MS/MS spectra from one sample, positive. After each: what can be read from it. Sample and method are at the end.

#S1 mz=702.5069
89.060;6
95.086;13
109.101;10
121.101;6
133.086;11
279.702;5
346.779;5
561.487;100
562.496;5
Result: Lipid: PE 33:2 (C38H72NO8P, [M+H]+). RT = 632 s Energy setting: 30.
Annotated peaks: 95.086 C7H11+; 109.101 C8H13+; 121.101 C9H13+; 561.487 C36H65O4+ (C2H8NO4P lost); 562.496 C32H69NO4P+ (C6H4O4 lost)

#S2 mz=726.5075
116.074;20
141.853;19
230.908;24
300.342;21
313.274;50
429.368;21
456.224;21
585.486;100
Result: PE 35:4, C40H72NO8P, [M+H]+; phosphatidylethanolamine by its class-specific fragments. RT = 633 s Energy setting: 30.
Annotated peaks: 585.486 C38H65O4+ (C2H8NO4P lost)

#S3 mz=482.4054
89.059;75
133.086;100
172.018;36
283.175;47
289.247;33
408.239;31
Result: Likely formula C25H52O7 ([M+NH4]+, ion C25H56NO7+). RT = 633 s Energy setting: 30.
Annotated peaks: 283.175 C12H27O7+ (C13H29N lost)
Ranked candidates for C25H52O7 [M+NH4]+: CCCCCCCCCCCCCOCCOCCOCCOCCOCCOCCO 0.30; CCCCCCCCCCCC(C)OCCOCCOCCOCCOCCOCCO (in silico) 0.04; CC(C)CCCCCCCCCCOCCOCCOCCOCCOCCOCCO 0.03; other 0.63

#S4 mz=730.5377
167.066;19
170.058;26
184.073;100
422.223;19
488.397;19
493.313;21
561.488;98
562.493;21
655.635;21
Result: Fragments are those of a phosphatidylcholine. Mass fits PC 32:2, C40H76NO8P, as [M+H]+. RT = 634 s Energy setting: 30.
Annotated peaks: 184.073 C5H15NO4P+; 561.488 C36H65O4+ (C4H12NO4P lost)

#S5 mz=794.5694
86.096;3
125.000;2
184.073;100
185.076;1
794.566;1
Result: Likely formula C45H80NO8P ([M+H]+, ion C45H81NO8P+). RT = 635 s Energy setting: 30.
Annotated peaks: 184.073 C5H15NO4P+; 794.566 C45H81NO8P+ precursor

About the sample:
Organism: Caenorhabditis elegans
MS platform: Thermo Orbitrap ID-X Tribrid
This injection: material: whole worms (day 1 adults); method: positive mode lipidomics, C18; medium: NGM plates with OP50, 51 mM NaCl; genotype: osm-8(dr170) ptr-23(dr180) double mutant; time: day 1 adult; chromatography: Reversed phase; Thermo Accucore Vanquish C18+ UHPLC (100 x 2.1mm, 1.5um)
Study: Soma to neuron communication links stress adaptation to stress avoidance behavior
